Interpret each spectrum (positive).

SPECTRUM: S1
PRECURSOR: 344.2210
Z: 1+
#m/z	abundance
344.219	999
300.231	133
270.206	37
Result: Ion formula C21H30NO3+; adduct and structure open. It comes off at 4.6 min.
Peaks: 300.231 C20H30NO+ (CO2 lost) | 344.219 C21H30NO3+ (precursor)

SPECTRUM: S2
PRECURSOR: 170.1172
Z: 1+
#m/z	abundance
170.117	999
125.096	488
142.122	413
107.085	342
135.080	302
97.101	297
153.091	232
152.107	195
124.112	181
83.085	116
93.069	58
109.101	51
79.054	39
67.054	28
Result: Ion formula C9H16NO2+; adduct and structure open. It comes off at 5.0 min.
Peaks: 67.054 C5H7+ | 79.054 C6H7+ (C3H9NO2 lost) | 83.085 C6H11+ (C3H5NO2 lost) | 93.069 C7H9+ (C2H7NO2 lost) | 97.101 C7H13+ (C2H3NO2 lost) | 107.085 C8H11+ (CH5NO2 lost) | 109.101 C8H13+ (CH3NO2 lost) | 124.112 C8H14N+ (CH2O2 lost) | 125.096 C8H13O+ (CH3NO lost) | 135.080 C9H11O+ (H2O + NH3 lost) | 142.122 C8H16NO+ (CO lost) | 152.107 C9H14NO+ (H2O lost) | 153.091 C9H13O2+ (NH3 lost) | 170.117 C9H16NO2+ (precursor)

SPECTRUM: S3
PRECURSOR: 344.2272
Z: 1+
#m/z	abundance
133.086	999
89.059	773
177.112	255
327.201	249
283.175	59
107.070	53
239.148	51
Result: heptaethylene glycol, OCCOCCOCCOCCOCCOCCOCCO; C14H30O8, [M+NH4]+. No standard was run. It comes off at 3.0 min.
Possible structures for C14H30O8 [M+NH4]+ (probability): 0.96 heptaethylene glycol, OCCOCCOCCOCCOCCOCCOCCO | 0.04 other
Peaks: 89.059 C4H9O2+ (*CCOCCO) | 107.070 C4H11O3+ (*OCCOCCO) | 133.086 C6H13O3+ (*CCOCCOCCO) | 177.112 C8H17O4+ (*CCOCCOCCOCCO) | 239.148 C10H23O6+ (*OCCOCCOCCOCCOCCO) | 283.175 C12H27O7+ (*OCCOCCOCCOCCOCCOCCO) | 327.201 C14H31O8+ (NH3 lost)

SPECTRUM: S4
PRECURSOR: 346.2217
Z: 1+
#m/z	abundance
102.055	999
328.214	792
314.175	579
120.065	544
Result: Likely formula C17H31NO6 ([M+H]+, ion C17H32NO6+). It comes off at 4.0 min.
Possible structures for C17H31NO6 [M+H]+ (probability): 0.30 CC(O)C(NC(=O)CCCCCCCCCCCC(=O)O)C(=O)O | 0.06 COC(=O)CCCCCCCCCCC(=O)NC(C(=O)O)C(C)O | 0.04 3-hydroxylauroyl glutamic acid, CCCCCCCCCC(O)CC(=O)NC(CCC(=O)O)C(=O)O (in silico) | 0.60 other
Peaks: 102.055 C4H8NO2+ | 120.065 C4H10NO3+

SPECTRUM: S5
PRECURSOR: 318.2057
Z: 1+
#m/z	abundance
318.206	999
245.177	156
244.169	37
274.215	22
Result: Ion formula C19H28NO3+; adduct and structure open. It comes off at 3.6 min.
Peaks: 244.169 C16H22NO+ (C3H6O2 lost) | 245.177 C16H23NO+• | 274.215 C18H28NO+ (CO2 lost) | 318.206 C19H28NO3+ (precursor)

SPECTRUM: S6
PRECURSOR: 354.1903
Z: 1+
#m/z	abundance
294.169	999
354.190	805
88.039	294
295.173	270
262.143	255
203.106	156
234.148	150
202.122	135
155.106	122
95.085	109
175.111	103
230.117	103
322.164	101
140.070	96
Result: Likely formula C18H27NO6 ([M+H]+, ion C18H28NO6+). It comes off at 4.9 min.
Possible structures for C18H27NO6 [M+H]+ (probability): 0.14 COC(=O)CC1C(C(C)=CC=CC(C)C(=O)OC)CNC1C(=O)OC (in silico) | 0.86 other
Peaks: 88.039 C3H6NO2+ | 95.085 C7H11+ | 140.070 C7H10NO2+ | 155.106 C9H15O2+ | 175.111 C12H15O+ | 202.122 C13H16NO+ | 203.106 C13H15O2+ | 234.148 C14H20NO2+ | 262.143 C15H20NO3+ (C3H8O3 lost) | 294.169 C16H24NO4+ (C2H4O2 lost) | 322.164 C17H24NO5+ (CH4O lost) | 354.190 C18H28NO6+ (precursor)

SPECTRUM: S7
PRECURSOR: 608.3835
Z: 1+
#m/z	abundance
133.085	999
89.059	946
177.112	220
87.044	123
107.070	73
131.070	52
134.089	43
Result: Tentative: HO-PEG13-OH (C26H54O14, [M+NH4]+), OCCOCCOCCOCCOCCOCCOCCOCCOCCOCCOCCOCCOCCO, or a close isomer. It comes off at 4.1 min.
Peaks: 87.044 C4H7O2+ | 89.059 C4H9O2+ | 133.085 C6H13O3+ | 177.112 C8H17O4+

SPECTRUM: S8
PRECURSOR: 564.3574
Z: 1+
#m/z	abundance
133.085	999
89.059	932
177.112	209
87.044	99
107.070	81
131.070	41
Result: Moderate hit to dodecaethylene glycol, O(CCOCCO)CCOCCOCCOCCOCCOCCOCCOCCOCCOCCO; C24H50O13 as [M+NH4]+. The formula is firmer than the structure. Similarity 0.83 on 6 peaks. It comes off at 4.0 min.
Peaks: 87.044 C4H7O2+ | 89.059 C4H9O2+ | 131.070 C6H11O3+ | 133.085 C6H13O3+ | 177.112 C8H17O4+

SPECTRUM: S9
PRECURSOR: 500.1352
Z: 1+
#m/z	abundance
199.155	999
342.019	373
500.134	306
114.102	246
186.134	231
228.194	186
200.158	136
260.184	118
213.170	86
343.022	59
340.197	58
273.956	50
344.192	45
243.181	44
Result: No annotation. It comes off at 3.9 min.

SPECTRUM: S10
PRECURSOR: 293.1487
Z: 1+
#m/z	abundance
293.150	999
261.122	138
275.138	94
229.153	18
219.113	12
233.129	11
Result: Likely formula C15H20N2O4 ([M+H]+, ion C15H21N2O4+). It comes off at 3.1 min.
Peaks: 219.113 C12H15N2O2+ (C3H6O2 lost) | 261.122 C14H17N2O3+ (CH4O lost) | 275.138 C15H19N2O3+ (H2O lost) | 293.150 C15H21N2O4+ (precursor)

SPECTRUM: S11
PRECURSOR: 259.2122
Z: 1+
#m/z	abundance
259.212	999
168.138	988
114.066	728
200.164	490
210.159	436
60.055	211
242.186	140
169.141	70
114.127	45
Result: Likely formula C12H26N4O2 ([M+H]+, ion C12H27N4O2+). Likely class: Carboxylic acids and derivatives. It comes off at 4.5 min.
Peaks: 114.066 C4H8N3O+ | 114.127 C7H16N+ | 168.138 C10H18NO+ (C2H9N3O lost) | 200.164 C11H22NO2+ (CH5N3 lost) | 210.159 C11H20N3O+ (CH7NO lost) | 242.186 C12H24N3O2+ (NH3 lost) | 259.212 C12H27N4O2+ (precursor)

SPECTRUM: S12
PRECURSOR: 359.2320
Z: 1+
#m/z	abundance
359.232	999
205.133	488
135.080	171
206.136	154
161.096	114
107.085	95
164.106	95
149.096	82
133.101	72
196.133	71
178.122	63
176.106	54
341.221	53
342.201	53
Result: Ion formula C21H31N2O3+; adduct and structure open. It comes off at 4.8 min.
Peaks: 107.085 C8H11+ | 133.101 C10H13+ | 135.080 C9H11O+ | 149.096 C10H13O+ | 161.096 C11H13O+ | 164.106 C10H14NO+ | 176.106 C11H14NO+ | 178.122 C11H16NO+ | 196.133 C11H18NO2+ | 205.133 C12H17N2O+ | 341.221 C21H29N2O2+ (H2O lost) | 359.232 C21H31N2O3+ (precursor)

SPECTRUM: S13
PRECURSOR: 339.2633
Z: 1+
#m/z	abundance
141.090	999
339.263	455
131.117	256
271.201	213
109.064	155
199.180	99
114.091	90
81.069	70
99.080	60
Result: Likely formula C19H34N2O3 ([M+H]+, ion C19H35N2O3+). It comes off at 4.5 min.
Peaks: 81.069 C6H9+ | 99.080 C6H11O+ | 109.064 C7H9O+ | 114.091 C6H12NO+ | 131.117 C6H15N2O+ | 141.090 C8H13O2+ | 199.180 C11H23N2O+ | 271.201 C14H27N2O3+ (C5H8 lost) | 339.263 C19H35N2O3+ (precursor)

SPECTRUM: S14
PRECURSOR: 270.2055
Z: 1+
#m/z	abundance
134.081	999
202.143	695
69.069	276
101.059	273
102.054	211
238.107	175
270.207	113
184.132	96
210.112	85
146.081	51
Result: Ion formula C15H28NO3+; adduct and structure open. It comes off at 5.1 min.
Peaks: 69.069 C5H9+ | 101.059 C5H9O2+ | 102.054 C4H8NO2+ | 134.081 C5H12NO3+ | 146.081 C6H12NO3+ | 184.132 C10H18NO2+ (C5H10O lost) | 202.143 C10H20NO3+ (C5H8 lost) | 270.207 C15H28NO3+ (precursor)

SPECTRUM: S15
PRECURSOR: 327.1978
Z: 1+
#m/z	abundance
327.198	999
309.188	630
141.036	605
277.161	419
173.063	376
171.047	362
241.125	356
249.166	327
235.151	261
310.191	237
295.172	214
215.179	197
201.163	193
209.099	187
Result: Ion formula C18H31O3S+; adduct and structure open. It comes off at 4.6 min.
Peaks: 141.036 C7H9OS+ | 171.047 C8H11O2S+ | 173.063 C8H13O2S+ | 201.163 C15H21+ | 209.099 C12H17OS+ | 215.179 C16H23+ | 235.151 C15H23S+ (C3H8O3 lost) | 241.125 C13H21O2S+ (C5H10O lost) | 249.166 C16H25S+ (C2H6O3 lost) | 277.161 C17H25OS+ (CH6O2 lost) | 295.172 C17H27O2S+ (CH4O lost) | 309.188 C18H29O2S+ (H2O lost) | 327.198 C18H31O3S+ (precursor)

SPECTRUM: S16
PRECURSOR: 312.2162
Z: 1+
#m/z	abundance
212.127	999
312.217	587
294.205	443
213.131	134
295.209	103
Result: Best ion formula, uncertain: C17H30NO4+. It comes off at 4.1 min.
Peaks: 212.127 C11H18NO3+ | 294.205 C17H28NO3+ (H2O lost) | 312.217 C17H30NO4+ (precursor)

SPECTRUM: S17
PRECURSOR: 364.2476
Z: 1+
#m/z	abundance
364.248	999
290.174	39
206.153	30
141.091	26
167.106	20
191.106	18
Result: Ion formula C21H34NO4+; adduct and structure open. It comes off at 3.9 min.
Peaks: 141.091 C8H13O2+ | 167.106 C10H15O2+ | 191.106 C12H15O2+ | 206.153 C13H20NO+ | 290.174 C17H24NO3+ (C4H10O lost) | 364.248 C21H34NO4+ (precursor)

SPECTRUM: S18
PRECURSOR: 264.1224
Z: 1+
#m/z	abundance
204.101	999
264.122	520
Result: Ion formula C14H18NO4+; adduct and structure open. It comes off at 4.7 min.
Peaks: 204.101 C12H14NO2+ (C2H4O2 lost) | 264.122 C14H18NO4+ (precursor)

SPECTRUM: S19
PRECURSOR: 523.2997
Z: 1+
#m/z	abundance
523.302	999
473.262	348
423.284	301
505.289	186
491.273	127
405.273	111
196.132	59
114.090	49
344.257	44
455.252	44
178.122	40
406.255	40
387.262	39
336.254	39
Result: Best ion formula, uncertain: C27H43N2O8+. It comes off at 4.8 min.
Peaks: 114.090 C6H12NO+ | 178.122 C11H16NO+ | 196.132 C11H18NO2+ | 344.257 C22H34NO2+ | 387.262 C23H35N2O3+ | 405.273 C23H37N2O4+ | 423.284 C23H39N2O5+ | 455.252 C26H35N2O5+ (CH8O3 lost) | 473.262 C26H37N2O6+ (CH6O2 lost) | 491.273 C26H39N2O7+ (CH4O lost) | 505.289 C27H41N2O7+ (H2O lost) | 523.302 C27H43N2O8+ (precursor)

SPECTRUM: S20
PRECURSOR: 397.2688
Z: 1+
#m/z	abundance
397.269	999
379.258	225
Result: Ion formula C21H37N2O5+; adduct and structure open. It comes off at 5.1 min.
Peaks: 379.258 C21H35N2O4+ (H2O lost) | 397.269 C21H37N2O5+ (precursor)

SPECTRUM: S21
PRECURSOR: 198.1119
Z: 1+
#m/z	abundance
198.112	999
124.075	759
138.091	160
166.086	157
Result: Likely formula C10H15NO3 ([M+H]+, ion C10H16NO3+). It comes off at 4.5 min.
Peaks: 124.075 C7H10NO+ (C3H6O2 lost) | 138.091 C8H12NO+ (C2H4O2 lost) | 166.086 C9H12NO2+ (CH4O lost) | 198.112 C10H16NO3+ (precursor)

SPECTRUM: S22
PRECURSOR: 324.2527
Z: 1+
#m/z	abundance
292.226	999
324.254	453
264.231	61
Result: Likely formula C19H33NO3 ([M+H]+, ion C19H34NO3+). It comes off at 4.6 min.
Peaks: 264.231 C17H30NO+ (C2H4O2 lost) | 292.226 C18H30NO2+ (CH4O lost) | 324.254 C19H34NO3+ (precursor)

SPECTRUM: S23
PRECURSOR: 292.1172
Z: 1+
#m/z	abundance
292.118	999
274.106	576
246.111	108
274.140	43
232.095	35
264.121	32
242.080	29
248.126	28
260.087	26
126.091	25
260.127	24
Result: Likely formula C15H17NO5 ([M+H]+, ion C15H18NO5+). It comes off at 2.9 min.
Peaks: 126.091 C7H12NO+ | 232.095 C13H14NO3+ (C2H4O2 lost) | 242.080 C14H12NO3+ (CH6O2 lost) | 246.111 C14H16NO3+ (CH2O2 lost) | 248.126 C14H18NO3+ (CO2 lost) | 274.106 C15H16NO4+ (H2O lost) | 292.118 C15H18NO5+ (precursor)

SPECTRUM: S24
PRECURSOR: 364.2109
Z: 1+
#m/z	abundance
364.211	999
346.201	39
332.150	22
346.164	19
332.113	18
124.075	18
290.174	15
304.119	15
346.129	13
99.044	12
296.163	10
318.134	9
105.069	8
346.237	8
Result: Ion formula C20H30NO5+; adduct and structure open. It comes off at 4.4 min.
Peaks: 99.044 C5H7O2+ | 105.069 C8H9+ | 124.075 C7H10NO+ | 290.174 C17H24NO3+ (C3H6O2 lost) | 296.163 C19H22NO2+ (CH8O3 lost) | 346.201 C20H28NO4+ (H2O lost) | 364.211 C20H30NO5+ (precursor)

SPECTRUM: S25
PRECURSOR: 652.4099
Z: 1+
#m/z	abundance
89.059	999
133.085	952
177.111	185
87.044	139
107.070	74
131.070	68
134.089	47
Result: Formula C28H58O15, ion [M+NH4]+. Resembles HO-PEG14-OH (OCCOCCOCCOCCOCCOCCOCCOCCOCCOCCOCCOCCOCCOCCO) but not peak for peak; possibly an isomer. It comes off at 4.2 min.
Peaks: 87.044 C4H7O2+ | 89.059 C4H9O2+ | 131.070 C6H11O3+ | 133.085 C6H13O3+ | 177.111 C8H17O4+

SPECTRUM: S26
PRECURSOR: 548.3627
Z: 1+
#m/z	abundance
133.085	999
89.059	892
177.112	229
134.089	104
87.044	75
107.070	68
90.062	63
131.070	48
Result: Likely formula C24H50O12 ([M+NH4]+, ion C24H54NO12+). It comes off at 3.8 min.
Possible structures for C24H50O12 [M+NH4]+ (probability): 0.13 CCOCCOCCOCCOCCOCCOCCOCCOCCOCCOCCOCCO (in silico) | 0.87 other
Peaks: 87.044 C4H7O2+ | 89.059 C4H9O2+ | 107.070 C4H11O3+ | 131.070 C6H11O3+ | 133.085 C6H13O3+ | 177.112 C8H17O4+

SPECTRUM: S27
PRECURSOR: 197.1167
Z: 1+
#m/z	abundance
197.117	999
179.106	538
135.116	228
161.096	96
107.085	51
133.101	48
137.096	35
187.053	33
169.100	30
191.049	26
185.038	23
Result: C11H16O3, seen as [M+H]+. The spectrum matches Loliolide, CC1(C)CC(O)CC2(C)OC(=O)C=C12 (MSI level 2). It comes off at 4.5 min.
Peaks: 107.085 C8H11+ (C3H6O3 lost) | 133.101 C10H13+ (CH2O2 + H2O lost) | 135.116 C10H15+ (CH2O3 lost) | 137.096 C9H13O+ (C2H4O2 lost) | 161.096 C11H13O+ (2 H2O lost) | 179.106 C11H15O2+ (H2O lost) | 197.117 C11H17O3+ (precursor)

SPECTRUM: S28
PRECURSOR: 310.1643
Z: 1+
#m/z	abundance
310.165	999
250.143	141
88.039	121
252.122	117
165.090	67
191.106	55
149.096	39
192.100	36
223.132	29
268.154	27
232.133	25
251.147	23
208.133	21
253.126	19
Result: Ion formula C16H24NO5+; adduct and structure open. It comes off at 3.0 min.
Peaks: 88.039 C3H6NO2+ | 149.096 C10H13O+ | 165.090 C10H13O2+ | 191.106 C12H15O2+ | 192.100 C11H14NO2+ | 208.133 C12H18NO2+ | 223.132 C13H19O3+ (C3H5NO2 lost) | 232.133 C14H18NO2+ (C2H6O3 lost) | 250.143 C14H20NO3+ (C2H4O2 lost) | 252.122 C13H18NO4+ (C3H6O lost) | 268.154 C14H22NO4+ (C2H2O lost) | 310.165 C16H24NO5+ (precursor)

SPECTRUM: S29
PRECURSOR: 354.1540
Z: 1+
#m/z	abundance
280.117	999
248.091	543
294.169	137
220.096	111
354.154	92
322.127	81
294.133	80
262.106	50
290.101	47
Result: Ion formula C17H24NO7+; adduct and structure open. It comes off at 5.1 min.
Peaks: 220.096 C12H14NO3+ | 248.091 C13H14NO4+ | 262.106 C14H16NO4+ (C3H8O3 lost) | 280.117 C14H18NO5+ (C3H6O2 lost) | 290.101 C15H16NO5+ (C2H8O2 lost) | 294.133 C15H20NO5+ (C2H4O2 lost) | 322.127 C16H20NO6+ (CH4O lost) | 354.154 C17H24NO7+ (precursor)

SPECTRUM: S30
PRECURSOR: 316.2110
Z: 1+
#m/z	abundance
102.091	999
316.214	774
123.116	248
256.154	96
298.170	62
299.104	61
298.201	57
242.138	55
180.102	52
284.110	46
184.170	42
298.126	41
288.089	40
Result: Likely formula C16H29NO5 ([M+H]+, ion C16H30NO5+). It comes off at 3.0 min.
Peaks: 102.091 C5H12NO+ | 123.116 C9H15+ | 184.170 C11H22NO+ | 242.138 C12H20NO4+ (C4H10O lost) | 316.214 C16H30NO5+ (precursor)

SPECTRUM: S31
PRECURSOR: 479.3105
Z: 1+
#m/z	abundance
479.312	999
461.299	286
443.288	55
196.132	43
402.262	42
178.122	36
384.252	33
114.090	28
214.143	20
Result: Ion formula C26H43N2O6+; adduct and structure open. It comes off at 5.1 min.
Peaks: 114.090 C6H12NO+ | 178.122 C11H16NO+ | 196.132 C11H18NO2+ | 214.143 C11H20NO3+ | 384.252 C24H34NO3+ (C2H9NO3 lost) | 402.262 C24H36NO4+ (C2H7NO2 lost) | 443.288 C26H39N2O4+ (2 H2O lost) | 461.299 C26H41N2O5+ (H2O lost) | 479.312 C26H43N2O6+ (precursor)

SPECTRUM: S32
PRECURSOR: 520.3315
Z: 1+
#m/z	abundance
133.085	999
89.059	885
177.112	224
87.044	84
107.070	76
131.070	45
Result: Putatively undecaethylene glycol (C22H46O12, [M+NH4]+): OCCOCCOCCOCCOCCOCCOCCOCCOCCOCCOCCO. It comes off at 3.8 min.
Peaks: 87.044 C4H7O2+ | 89.059 C4H9O2+ (*CCOCCO) | 131.070 C6H11O3+ | 133.085 C6H13O3+ (*CCOCCOCCO) | 177.112 C8H17O4+ (*CCOCCOCCOCCO)

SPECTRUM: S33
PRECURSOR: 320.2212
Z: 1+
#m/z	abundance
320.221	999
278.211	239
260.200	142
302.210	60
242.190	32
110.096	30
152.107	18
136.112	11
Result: Ion formula C19H30NO3+; adduct and structure open. It comes off at 4.0 min.
Peaks: 110.096 C7H12N+ | 136.112 C9H14N+ | 152.107 C9H14NO+ | 242.190 C17H24N+ (C2H6O3 lost) | 260.200 C17H26NO+ (C2H4O2 lost) | 278.211 C17H28NO2+ (C2H2O lost) | 302.210 C19H28NO2+ (H2O lost) | 320.221 C19H30NO3+ (precursor)

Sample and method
Mass spectrometer: Q Exactive
Run type: standard
Dataset: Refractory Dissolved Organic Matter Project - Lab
